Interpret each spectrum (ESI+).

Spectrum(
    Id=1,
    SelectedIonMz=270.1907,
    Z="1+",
    peak_list={103.075: (999, "C5H11O2+ from *CCOCCOC"), 253.164: (751, "C11H25O6+ loss of NH3"), 89.060: (610, "C4H9O2+ loss of C7H19NO4"), 133.086: (413, "C6H13O3+ loss of C5H15NO3"), 147.102: (298, "C7H15O3+ from *CCOCCOCCOC"), 270.189: (261, "C11H28NO6+ precursor"), 158.081: 189, 86.096: 106, 177.112: (100, "C8H17O4+ loss of C3H11NO2"), 180.139: (57, "C11H18NO+ loss of H10O5"), 209.138: 35, 224.165: 29, 165.112: 28, 120.081: 23, 112.075: 23, 211.145: 20, 112.087: 12, 86.060: 11}
)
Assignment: Best structure, with high confidence: 2,5,8,11,14-Pentaoxahexadecan-16-ol, COCCOCCOCCOCCOCCO (C11H24O6, [M+NH4]+). Class: Organooxygen compounds. Elutes at 103 s.
Ranked candidates for C11H24O6 [M+NH4]+: 2,5,8,11,14-Pentaoxahexadecan-16-ol, COCCOCCOCCOCCOCCO 95%; not listed 5%

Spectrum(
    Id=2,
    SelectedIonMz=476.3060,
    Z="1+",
    peak_list={89.060: (999, "C4H9O2+"), 133.086: (750, "C6H13O3+"), 86.096: 202, 177.112: (200, "C8H17O4+"), 169.134: 195, 130.086: 170, 459.279: (155, "C20H43O11+ loss of NH3"), 143.081: 127, 120.081: 124, 86.060: 108, 254.149: 102, 136.076: 97, 112.087: 97, 171.076: 82, 129.102: 79, 98.060: 74, 197.128: 68, 143.118: 68, 126.055: 66, 155.082: 61, 112.076: 61, 336.155: 58}
)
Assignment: Composition C20H46NO11+; not identified further. Class: Organooxygen compounds. Elutes at 129 s.

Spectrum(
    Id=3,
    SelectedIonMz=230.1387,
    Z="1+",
    peak_list={123.080: (999, "C8H11O+ loss of C3H9NO3"), 95.086: (427, "C7H11+ loss of C4H9NO4"), 230.139: (398, "C11H20NO4+ precursor"), 169.086: (241, "C9H13O3+ loss of C2H7NO"), 151.075: (201, "C9H11O2+ loss of C2H9NO2"), 140.107: (189, "C8H14NO+ loss of C3H6O3"), 212.128: (170, "C11H18NO3+ loss of H2O"), 202.086: 133, 184.133: (101, "C10H18NO2+ loss of CH2O2"), 213.113: (96, "C11H17O4+ loss of NH3"), 194.117: (62, "C11H16NO2+ loss of 2 H2O"), 132.065: (60, "C5H10NO3+ loss of C6H10O"), 168.101: (56, "C9H14NO2+ loss of C2H6O2"), 141.091: (40, "C8H13O2+ loss of C3H7NO2"), 86.060: 36, 167.107: 35, 166.122: 32, 113.060: 30, 97.101: 29, 195.102: 20, 140.983: 18, 124.112: 18}
)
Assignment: Composition C11H20NO4+; not identified further. Elutes at 116 s.

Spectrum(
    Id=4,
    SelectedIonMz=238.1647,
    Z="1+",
    peak_list={89.060: (999, "C4H9O2+ loss of C6H15NO3"), 177.112: (190, "C8H17O4+ loss of C2H7NO"), 133.086: (181, "C6H13O3+ loss of C4H11NO2"), 87.044: (64, "C4H7O2+ loss of C6H17NO3"), 181.105: 52, 131.070: 51, 221.165: 45, 136.076: 21, 220.133: 18, 107.070: 17, 86.097: 15, 196.096: 15, 137.095: 13, 180.100: 12, 120.080: 11}
)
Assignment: Composition C10H24NO5+; not identified further. Elutes at 121 s.
Ranked candidates: 15-Crown-5, C1COCCOCCOCCOCCO1 as [M+NH4]+ 24%; 2-[2-[2-[2-(2-aminoethoxy)ethoxy]ethoxy]ethoxy]ethanol, NCCOCCOCCOCCOCCO as [M+H]+ 15%; 2-[2-[2-(2-ethenoxyethoxy)ethoxy]ethoxy]ethanol, C=COCCOCCOCCOCCO as [M+NH4]+ 13%; 2-methyl-1,3,6,9,12-pentaoxacyclotetradecane, CC1OCCOCCOCCOCCO1 as [M+NH4]+ 6%; not listed 42%

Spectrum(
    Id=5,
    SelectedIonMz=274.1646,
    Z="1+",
    peak_list={123.080: (999, "C8H11O+ loss of C5H13NO4"), 95.085: (462, "C7H11+ loss of C6H13NO5"), 151.075: 289, 213.112: (287, "C11H17O4+ loss of C2H7NO"), 274.164: (267, "C13H24NO5+ precursor"), 185.117: (102, "C10H17O3+ loss of C3H7NO2"), 169.086: (67, "C9H13O3+ loss of C4H11NO2"), 195.101: (60, "C11H15O3+ loss of C2H9NO2"), 109.065: (57, "C7H9O+ loss of C6H15NO4"), 231.123: (54, "C11H19O5+ loss of C2H5N"), 184.133: (51, "C10H18NO2+ loss of C3H6O3"), 212.128: (49, "C11H18NO3+ loss of C2H6O2"), 141.091: (43, "C8H13O2+ loss of C5H11NO3"), 167.107: (42, "C10H15O2+ loss of C3H9NO3"), 256.154: (41, "C13H22NO4+ loss of H2O"), 194.117: 31, 257.138: 13, 166.123: 12, 107.085: 11}
)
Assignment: Composition C13H24NO5+; not identified further. Elutes at 120 s.

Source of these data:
Organism or sample type: Homo sapiens
Instrument: Q Exactive
Material: tooth powder
Method: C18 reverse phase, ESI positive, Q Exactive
Clinical group: no disease reported
Extract: methanol-water (1:1)
Project: phase2 1000 teeth
Accession: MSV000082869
